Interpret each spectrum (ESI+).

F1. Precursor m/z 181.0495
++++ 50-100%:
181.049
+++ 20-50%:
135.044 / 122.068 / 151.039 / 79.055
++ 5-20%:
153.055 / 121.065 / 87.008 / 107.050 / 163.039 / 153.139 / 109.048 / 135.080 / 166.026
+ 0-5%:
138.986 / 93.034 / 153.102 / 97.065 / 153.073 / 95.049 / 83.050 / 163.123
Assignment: The ion is C9H9O4+. RT 48 s.
Fragment ions: 79.055 = C6H7+ loss of C3H2O4 | 83.050 = C5H7O+ loss of C4H2O3 | 87.008 = C3H3O3+ loss of C6H6O | 93.034 = C6H5O+ loss of C3H4O3 | 95.049 = C6H7O+ loss of C3H2O3 | 97.065 = C6H9O+ loss of C3O3 | 107.050 = C7H7O+ loss of C2H2O3 | 135.044 = C8H7O2+ loss of CH2O2 | 151.039 = C8H7O3+ loss of CH2O | 153.055 = C8H9O3+ loss of CO | 163.039 = C9H7O3+ loss of H2O | 166.026 = C8H6O4+• | 181.049 = C9H9O4+ (precursor)

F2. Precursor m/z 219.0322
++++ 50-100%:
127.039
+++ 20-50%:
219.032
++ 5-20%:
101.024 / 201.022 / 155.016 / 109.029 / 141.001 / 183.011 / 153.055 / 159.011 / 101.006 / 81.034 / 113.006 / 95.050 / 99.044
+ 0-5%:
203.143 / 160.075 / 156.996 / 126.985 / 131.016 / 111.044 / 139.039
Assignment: Ion formula probably C8H11O5S+. RT 23 s.
Fragment ions: 81.034 = C5H5O+ loss of C3H6O4S | 95.050 = C6H7O+ loss of C2H4O4S | 99.044 = C5H7O2+ loss of C3H4O3S | 101.006 = C4H5OS+ loss of C4H6O4 | 101.024 = C4H5O3+ loss of C4H6O2S | 109.029 = C6H5O2+ loss of C2H6O3S | 113.006 = C5H5OS+ loss of C3H6O4 | 127.039 = C6H7O3+ loss of C2H4O2S | 141.001 = C6H5O2S+ loss of C2H6O3 | 153.055 = C8H9O3+ loss of H2O2S | 155.016 = C7H7O2S+ loss of CH2O2 + H2O | 159.011 = C6H7O3S+ loss of C2H4O2 | 183.011 = C8H7O3S+ loss of 2 H2O | 201.022 = C8H9O4S+ loss of H2O | 219.032 = C8H11O5S+ (precursor)

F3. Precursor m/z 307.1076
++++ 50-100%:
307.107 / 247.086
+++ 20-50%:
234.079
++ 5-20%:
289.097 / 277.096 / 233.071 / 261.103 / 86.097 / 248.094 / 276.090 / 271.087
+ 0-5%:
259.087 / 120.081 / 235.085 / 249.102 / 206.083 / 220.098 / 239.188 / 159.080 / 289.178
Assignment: C18H15N2O3+; most likely C18H14N2O3 as [M+H]+. No structure assigned. RT 199 s.
Fragment ions: 120.081 = C8H10N+ loss of C10H5NO3 | 233.071 = C15H9N2O+ loss of C3H6O2 | 234.079 = C15H10N2O+• | 247.086 = C16H11N2O+ loss of C2H4O2 | 248.094 = C16H12N2O+• | 249.102 = C16H13N2O+ loss of C2H2O2 | 259.087 = C17H11N2O+ loss of CH4O2 | 261.103 = C17H13N2O+ loss of CH2O2 | 271.087 = C18H11N2O+ loss of 2 H2O | 276.090 = C17H12N2O2+• | 289.097 = C18H13N2O2+ loss of H2O | 307.107 = C18H15N2O3+ (precursor)

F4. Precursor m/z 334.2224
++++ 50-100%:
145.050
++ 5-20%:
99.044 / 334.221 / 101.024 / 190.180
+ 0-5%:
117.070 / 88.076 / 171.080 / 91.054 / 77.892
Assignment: The ion is C16H32NO6+. RT 175 s.
Fragment ions: 88.076 = C4H10NO+ | 99.044 = C5H7O2+ | 101.024 = C4H5O3+ | 117.070 = C9H9+ | 145.050 = C6H9O4+ loss of C10H23NO2 | 190.180 = C10H24NO2+ loss of C6H8O4 | 334.221 = C16H32NO6+ (precursor)

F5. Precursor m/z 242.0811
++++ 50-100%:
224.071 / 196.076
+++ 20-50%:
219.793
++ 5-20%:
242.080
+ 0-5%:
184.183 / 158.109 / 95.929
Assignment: C14H12NO3+; most likely C14H11NO3 as [M+H]+. No structure assigned. RT 136 s.
Fragment ions: 196.076 = C13H10NO+ loss of CH2O2 | 224.071 = C14H10NO2+ loss of H2O | 242.080 = C14H12NO3+ (precursor)

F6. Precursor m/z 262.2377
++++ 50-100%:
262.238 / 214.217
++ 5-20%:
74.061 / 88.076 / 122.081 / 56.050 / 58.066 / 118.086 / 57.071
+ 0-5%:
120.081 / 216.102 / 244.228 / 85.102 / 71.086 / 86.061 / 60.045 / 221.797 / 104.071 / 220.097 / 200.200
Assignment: The ion is C14H32NO3+. RT 214 s.
Fragment ions: 56.050 = C3H6N+ | 57.071 = C4H9+ | 58.066 = C3H8N+ | 74.061 = C3H8NO+ loss of C11H24O2 | 85.102 = C6H13+ loss of C8H19NO3 | 88.076 = C4H10NO+ loss of C10H22O2 | 118.086 = C5H12NO2+ loss of C9H20O | 122.081 = C4H12NO3+ loss of C10H20 | 214.217 = C13H28NO+ loss of CH4O2 | 244.228 = C14H30NO2+ loss of H2O | 262.238 = C14H32NO3+ (precursor)

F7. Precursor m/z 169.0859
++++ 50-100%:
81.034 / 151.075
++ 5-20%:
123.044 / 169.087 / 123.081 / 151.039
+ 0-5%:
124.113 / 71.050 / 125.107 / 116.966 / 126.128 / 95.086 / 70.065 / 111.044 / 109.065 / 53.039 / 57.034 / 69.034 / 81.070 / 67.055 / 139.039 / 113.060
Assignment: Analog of Phloroglucinol (Oc1cc(O)cc(O)c1); mass difference +42.0470, +C3H6. Formula C9H12O3, [M+H]+. The scaffold is a hypothesis. RT 130 s.
Fragment ions: 53.039 = C4H5+ loss of C5H8O3 | 57.034 = C3H5O+ loss of C6H8O2 | 71.050 = C4H7O+ loss of C5H6O2 | 81.034 = C5H5O+ loss of C4H8O2 | 95.086 = C7H11+ loss of C2H2O3 | 109.065 = C7H9O+ loss of C2H4O2 | 111.044 = C6H7O2+ loss of C3H6O | 123.081 = C8H11O+ loss of CH2O2 | 151.075 = C9H11O2+ loss of H2O | 169.087 = C9H13O3+ (precursor)

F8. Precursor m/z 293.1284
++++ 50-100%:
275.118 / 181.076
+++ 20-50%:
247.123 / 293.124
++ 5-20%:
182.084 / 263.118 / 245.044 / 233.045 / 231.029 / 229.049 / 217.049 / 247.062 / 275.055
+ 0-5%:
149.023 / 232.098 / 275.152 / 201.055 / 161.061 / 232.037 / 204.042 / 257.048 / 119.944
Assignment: The ion is C18H17N2O2+. RT 144 s.
Fragment ions: 181.076 = C12H9N2+ loss of C6H8O2 | 182.084 = C12H10N2+• | 247.123 = C17H15N2+ loss of CH2O2 | 263.118 = C17H15N2O+ loss of CH2O | 275.118 = C18H15N2O+ loss of H2O

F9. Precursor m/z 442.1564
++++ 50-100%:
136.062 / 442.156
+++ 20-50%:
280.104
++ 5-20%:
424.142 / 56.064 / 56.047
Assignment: C17H24N5O9+; most likely C17H23N5O9 as [M+H]+. No structure assigned. RT 20 s.
Fragment ions: 136.062 = C5H6N5+ | 280.104 = C11H14N5O4+ loss of C6H10O5 | 442.156 = C17H24N5O9+ (precursor)

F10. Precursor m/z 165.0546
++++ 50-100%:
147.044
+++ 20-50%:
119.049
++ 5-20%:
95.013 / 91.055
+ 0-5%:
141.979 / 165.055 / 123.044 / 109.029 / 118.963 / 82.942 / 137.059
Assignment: The ion is C9H9O3+. RT 122 s.
Fragment ions: 91.055 = C7H7+ loss of C2H2O3 | 95.013 = C5H3O2+ loss of C4H6O | 119.049 = C8H7O+ loss of CH2O2 | 147.044 = C9H7O2+ loss of H2O | 165.055 = C9H9O3+ (precursor)

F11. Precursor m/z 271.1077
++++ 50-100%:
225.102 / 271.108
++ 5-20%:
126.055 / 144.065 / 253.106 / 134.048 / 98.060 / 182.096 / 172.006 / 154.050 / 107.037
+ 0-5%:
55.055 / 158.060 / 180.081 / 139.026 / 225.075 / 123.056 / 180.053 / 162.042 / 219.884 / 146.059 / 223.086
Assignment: The ion is C15H15N2O3+. RT 198 s.
Fragment ions: 55.055 = C4H7+ | 98.060 = C5H8NO+ loss of C10H7NO2 | 126.055 = C6H8NO2+ loss of C9H7NO | 144.065 = C6H10NO3+ loss of C9H5N | 154.050 = C7H8NO3+ loss of C8H7N | 182.096 = C13H12N+ loss of C2H3NO3 | 225.102 = C14H13N2O+ loss of CH2O2 | 271.108 = C15H15N2O3+ (precursor)
Candidates for C15H14N2O3 [M+H]+, with the chance of each: 3-phenyl-2-(pyridine-4-carbonylamino)propanoic acid, O=C(NC(Cc1ccccc1)C(=O)O)c1ccncc1: 0.10 | 3-phenyl-2-(pyridine-3-carbonylamino)propanoic acid, O=C(NC(Cc1ccccc1)C(=O)O)c1cccnc1: 0.05 | none of these: 0.85

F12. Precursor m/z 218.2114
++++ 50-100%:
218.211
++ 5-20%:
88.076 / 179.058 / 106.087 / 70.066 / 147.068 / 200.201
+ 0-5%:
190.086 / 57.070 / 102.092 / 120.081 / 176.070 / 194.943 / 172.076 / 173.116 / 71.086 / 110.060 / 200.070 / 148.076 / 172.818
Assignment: The ion is C12H28NO2+. RT 139 s.
Fragment ions: 57.070 = C4H9+ loss of C8H19NO2 | 71.086 = C5H11+ loss of C7H17NO2 | 200.201 = C12H26NO+ loss of H2O | 218.211 = C12H28NO2+ (precursor)

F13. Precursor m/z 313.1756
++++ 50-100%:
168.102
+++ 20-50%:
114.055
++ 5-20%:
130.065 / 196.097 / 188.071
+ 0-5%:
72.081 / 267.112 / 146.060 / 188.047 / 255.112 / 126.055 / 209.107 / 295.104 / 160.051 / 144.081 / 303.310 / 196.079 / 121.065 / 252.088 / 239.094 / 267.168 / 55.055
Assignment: C15H25N2O5+; most likely C15H24N2O5 as [M+H]+. No structure assigned. RT 209 s.
Fragment ions: 72.081 = C4H10N+ | 114.055 = C5H8NO2+ loss of C10H17NO3 | 130.065 = C9H8N+ loss of C6H17NO5 | 168.102 = C9H14NO2+ loss of C6H11NO3 | 196.097 = C10H14NO3+ loss of C5H11NO2

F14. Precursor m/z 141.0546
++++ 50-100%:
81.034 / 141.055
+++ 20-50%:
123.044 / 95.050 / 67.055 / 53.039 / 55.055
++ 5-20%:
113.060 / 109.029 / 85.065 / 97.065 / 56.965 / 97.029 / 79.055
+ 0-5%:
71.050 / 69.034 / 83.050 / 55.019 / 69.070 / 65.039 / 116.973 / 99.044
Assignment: Level 3: related to the [M+H-H2O]+ ion of Vanylglycol, COc1cc(C(O)CO)ccc1O, with -C2H2 (-26.0157 Da). Ion formula C7H9O3+. The scaffold is a hypothesis. RT 18 s.
Fragment ions: 53.039 = C4H5+ loss of C3H4O3 | 55.055 = C4H7+ loss of C3H2O3 | 65.039 = C5H5+ loss of C2H4O3 | 67.055 = C5H7+ loss of C2H2O3 | 69.034 = C4H5O+ loss of C3H4O2 | 71.050 = C4H7O+ loss of C3H2O2 | 79.055 = C6H7+ loss of CH2O3 | 81.034 = C5H5O+ loss of C2H4O2 | 83.050 = C5H7O+ loss of C2H2O2 | 85.065 = C5H9O+ loss of C2O2 | 95.050 = C6H7O+ loss of CH2O2 | 97.065 = C6H9O+ loss of CO2 | 99.044 = C5H7O2+ loss of C2H2O | 109.029 = C6H5O2+ loss of CH4O | 113.060 = C6H9O2+ loss of CO | 123.044 = C7H7O2+ loss of H2O | 141.055 = C7H9O3+ (precursor)

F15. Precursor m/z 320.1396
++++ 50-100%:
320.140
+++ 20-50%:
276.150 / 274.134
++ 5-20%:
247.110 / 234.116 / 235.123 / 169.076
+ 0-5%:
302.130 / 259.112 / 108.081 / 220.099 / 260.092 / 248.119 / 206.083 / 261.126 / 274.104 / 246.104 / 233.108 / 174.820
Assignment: C19H18N3O2+; most likely C19H17N3O2 as [M+H]+. No structure assigned. RT 197 s.
Fragment ions: 108.081 = C7H10N+ | 169.076 = C11H9N2+ loss of C8H9NO2 | 220.099 = C15H12N2+• | 233.108 = C16H13N2+ loss of C3H5NO2 | 234.116 = C16H14N2+• | 235.123 = C16H15N2+ loss of C3H3NO2 | 247.110 = C16H13N3+• | 248.119 = C16H14N3+ loss of C3H4O2 | 274.134 = C18H16N3+ loss of CH2O2 | 276.150 = C18H18N3+ loss of CO2 | 302.130 = C19H16N3O+ loss of H2O | 320.140 = C19H18N3O2+ (precursor)

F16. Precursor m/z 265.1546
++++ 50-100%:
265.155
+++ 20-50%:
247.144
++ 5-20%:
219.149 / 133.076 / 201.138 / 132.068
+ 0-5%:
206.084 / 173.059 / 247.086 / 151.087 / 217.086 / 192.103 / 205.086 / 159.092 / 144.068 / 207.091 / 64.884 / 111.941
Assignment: C14H21N2O3+; most likely C14H20N2O3 as [M+H]+. No structure assigned. RT 207 s.
Fragment ions: 132.068 = C8H8N2+• | 133.076 = C8H9N2+ loss of C6H12O3 | 151.087 = C8H11N2O+ loss of C6H10O2 | 159.092 = C10H11N2+ loss of C4H10O3 | 201.138 = C13H17N2+ loss of CH2O2 + H2O | 205.086 = C12H13O3+ loss of C2H8N2 | 219.149 = C13H19N2O+ loss of CH2O2 | 247.144 = C14H19N2O2+ loss of H2O | 265.155 = C14H21N2O3+ (precursor)

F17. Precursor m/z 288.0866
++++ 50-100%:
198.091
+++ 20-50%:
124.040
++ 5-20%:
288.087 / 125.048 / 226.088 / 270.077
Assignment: C15H14NO5+; most likely C15H13NO5 as [M+H]+. No structure assigned. RT 55 s.
Fragment ions: 124.040 = C6H6NO2+ loss of C9H8O3 | 198.091 = C13H12NO+ loss of C2H2O4 | 270.077 = C15H12NO4+ loss of H2O | 288.087 = C15H14NO5+ (precursor)

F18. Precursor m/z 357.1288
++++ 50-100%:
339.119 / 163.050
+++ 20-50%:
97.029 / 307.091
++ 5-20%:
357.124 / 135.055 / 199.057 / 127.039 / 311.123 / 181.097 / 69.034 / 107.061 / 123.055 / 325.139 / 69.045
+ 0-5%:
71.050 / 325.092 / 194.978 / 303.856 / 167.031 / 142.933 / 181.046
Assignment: Ion formula probably C15H21N2O8+. RT 19 s.
Fragment ions: 69.034 = C4H5O+ | 69.045 = C3H5N2+ | 71.050 = C4H7O+ | 97.029 = C5H5O2+ | 107.061 = C6H7N2+ | 123.055 = C6H7N2O+ | 127.039 = C6H7O3+ | 135.055 = C7H7N2O+ | 163.050 = C8H7N2O2+ loss of C7H14O6 | 167.031 = C3H7N2O6+ loss of C12H14O2 | 181.097 = C9H13N2O2+ loss of C6H8O6 | 199.057 = C4H11N2O7+ loss of C11H10O | 339.119 = C15H19N2O7+ loss of H2O

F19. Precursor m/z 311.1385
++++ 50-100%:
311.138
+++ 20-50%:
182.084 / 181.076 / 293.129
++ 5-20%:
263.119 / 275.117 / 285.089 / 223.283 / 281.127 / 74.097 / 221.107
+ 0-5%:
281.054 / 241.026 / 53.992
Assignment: The ion is C18H19N2O3+. RT 109 s.
Fragment ions: 74.097 = C4H12N+ | 181.076 = C12H9N2+ loss of C6H10O3 | 182.084 = C12H10N2+• | 221.107 = C15H13N2+ loss of C3H6O3 | 263.119 = C17H15N2O+ loss of CH4O2 | 293.129 = C18H17N2O2+ loss of H2O | 311.138 = C18H19N2O3+ (precursor)

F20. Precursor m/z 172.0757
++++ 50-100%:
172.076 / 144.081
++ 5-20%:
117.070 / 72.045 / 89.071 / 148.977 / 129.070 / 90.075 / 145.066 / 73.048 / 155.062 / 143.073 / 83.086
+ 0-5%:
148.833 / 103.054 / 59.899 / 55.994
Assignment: The ion is C11H10NO+. RT 130 s.
Fragment ions: 72.045 = C3H6NO+ loss of C8H4 | 103.054 = C8H7+ loss of C3H3NO | 117.070 = C9H9+ loss of C2HNO | 129.070 = C10H9+ loss of HNCO | 144.081 = C10H10N+ loss of CO | 145.066 = C10H9O+ loss of HCN | 172.076 = C11H10NO+ (precursor)
Candidates for C11H11NO2 [M+H-H2O]+, with the chance of each: Phensuximide, CN1C(=O)CC(c2ccccc2)C1=O: 0.10 | none of these: 0.90

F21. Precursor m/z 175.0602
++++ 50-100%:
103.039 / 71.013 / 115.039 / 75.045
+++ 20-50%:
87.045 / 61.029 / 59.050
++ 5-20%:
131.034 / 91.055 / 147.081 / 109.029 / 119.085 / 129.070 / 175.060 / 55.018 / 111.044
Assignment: The ion is C7H11O5+. RT 26 s.
Fragment ions: 55.018 = C3H3O+ loss of C4H8O4 | 59.050 = C3H7O+ loss of C4H4O4 | 61.029 = C2H5O2+ loss of C5H6O3 | 71.013 = C3H3O2+ loss of C4H8O3 | 75.045 = C3H7O2+ loss of C4H4O3 | 87.045 = C4H7O2+ loss of C3H4O3 | 103.039 = C4H7O3+ loss of C3H4O2 | 109.029 = C6H5O2+ loss of CH6O3 | 111.044 = C6H7O2+ loss of CH2O2 + H2O | 115.039 = C5H7O3+ loss of C2H4O2 | 131.034 = C5H7O4+ loss of C2H4O | 175.060 = C7H11O5+ (precursor)

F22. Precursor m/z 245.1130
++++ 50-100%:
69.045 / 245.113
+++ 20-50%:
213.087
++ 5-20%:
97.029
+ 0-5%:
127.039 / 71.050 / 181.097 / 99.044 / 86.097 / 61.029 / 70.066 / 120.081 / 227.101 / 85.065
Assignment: Ion formula probably C10H17N2O5+. RT 15 s.
Fragment ions: 69.045 = C3H5N2+ loss of C7H12O5 | 97.029 = C5H5O2+ loss of C5H12N2O3 | 127.039 = C6H7O3+ loss of C4H10N2O2 | 213.087 = C9H13N2O4+ loss of CH4O | 245.113 = C10H17N2O5+ (precursor)

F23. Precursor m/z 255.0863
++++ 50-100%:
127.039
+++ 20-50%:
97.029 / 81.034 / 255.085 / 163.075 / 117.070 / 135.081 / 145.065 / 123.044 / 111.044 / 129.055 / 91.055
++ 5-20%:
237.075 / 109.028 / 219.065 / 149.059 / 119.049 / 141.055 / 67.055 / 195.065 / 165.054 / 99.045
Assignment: The ion is C12H15O6+. RT 30 s.
Fragment ions: 67.055 = C5H7+ loss of C7H8O6 | 81.034 = C5H5O+ loss of C7H10O5 | 91.055 = C7H7+ loss of C5H8O6 | 97.029 = C5H5O2+ loss of C7H10O4 | 99.045 = C5H7O2+ loss of C7H8O4 | 109.028 = C6H5O2+ loss of C6H10O4 | 111.044 = C6H7O2+ loss of C6H8O4 | 117.070 = C9H9+ loss of C3H6O6 | 119.049 = C8H7O+ loss of C4H8O5 | 123.044 = C7H7O2+ loss of C5H8O4 | 127.039 = C6H7O3+ loss of C6H8O3 | 129.055 = C6H9O3+ loss of C6H6O3 | 135.081 = C9H11O+ loss of C3H4O5 | 141.055 = C7H9O3+ loss of C5H6O3 | 145.065 = C10H9O+ loss of C2H6O5 | 149.059 = C9H9O2+ loss of C3H6O4 | 163.075 = C10H11O2+ loss of C2H4O4 | 195.065 = C10H11O4+ loss of C2H4O2 | 255.085 = C12H15O6+ (precursor)

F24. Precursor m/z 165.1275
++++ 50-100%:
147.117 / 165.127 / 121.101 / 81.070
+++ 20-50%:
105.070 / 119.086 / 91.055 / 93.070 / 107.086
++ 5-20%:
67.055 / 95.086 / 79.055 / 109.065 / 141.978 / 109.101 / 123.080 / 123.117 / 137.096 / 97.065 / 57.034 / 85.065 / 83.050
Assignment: C11H17O+; most likely C11H16O as [M+H]+. No structure assigned. Likely class: Organooxygen compounds. RT 218 s.
Fragment ions: 57.034 = C3H5O+ loss of C8H12 | 67.055 = C5H7+ loss of C6H10O | 79.055 = C6H7+ loss of C5H10O | 81.070 = C6H9+ loss of C5H8O | 83.050 = C5H7O+ loss of C6H10 | 85.065 = C5H9O+ loss of C6H8 | 91.055 = C7H7+ loss of C4H10O | 93.070 = C7H9+ loss of C4H8O | 95.086 = C7H11+ loss of C4H6O | 97.065 = C6H9O+ loss of C5H8 | 105.070 = C8H9+ loss of C3H8O | 107.086 = C8H11+ loss of C3H6O | 109.065 = C7H9O+ loss of C4H8 | 109.101 = C8H13+ loss of C3H4O | 119.086 = C9H11+ loss of C2H6O | 121.101 = C9H13+ loss of C2H4O | 123.080 = C8H11O+ loss of C3H6 | 123.117 = C9H15+ loss of C2H2O | 137.096 = C9H13O+ loss of C2H4 | 147.117 = C11H15+ loss of H2O | 165.127 = C11H17O+ (precursor)
Candidates for C11H16O [M+H]+, with the chance of each: bicyclo[5.3.1]undec-7-en-2-one, O=C1CCCCC2=CCCC1C2: 0.10 | none of these: 0.90

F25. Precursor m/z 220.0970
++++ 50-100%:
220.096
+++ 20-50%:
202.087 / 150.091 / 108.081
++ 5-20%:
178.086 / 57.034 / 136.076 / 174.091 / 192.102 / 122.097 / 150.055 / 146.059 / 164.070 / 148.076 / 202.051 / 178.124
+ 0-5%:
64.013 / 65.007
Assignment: The ion is C12H14NO3+. RT 151 s.
Fragment ions: 57.034 = C3H5O+ loss of C9H9NO2 | 108.081 = C7H10N+ loss of C5H4O3 | 122.097 = C8H12N+ loss of C4H2O3 | 136.076 = C8H10NO+ loss of C4H4O2 | 146.059 = C9H8NO+ loss of C3H6O2 | 148.076 = C9H10NO+ loss of C3H4O2 | 150.055 = C8H8NO2+ loss of C4H6O | 150.091 = C9H12NO+ loss of C3H2O2 | 174.091 = C11H12NO+ loss of CH2O2 | 178.086 = C10H12NO2+ loss of C2H2O | 192.102 = C11H14NO2+ loss of CO | 202.087 = C12H12NO2+ loss of H2O | 220.096 = C12H14NO3+ (precursor)

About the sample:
Organisms in the study include: Botrytis cinerea, Bacillus subtilis
Acquired on: Q Exactive HF
Study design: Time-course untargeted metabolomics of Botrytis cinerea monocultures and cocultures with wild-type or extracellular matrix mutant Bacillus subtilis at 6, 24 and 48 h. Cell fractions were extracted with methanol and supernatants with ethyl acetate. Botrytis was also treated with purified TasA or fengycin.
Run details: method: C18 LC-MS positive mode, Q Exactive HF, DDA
Study: Botrytis-Bacillus - Interaction
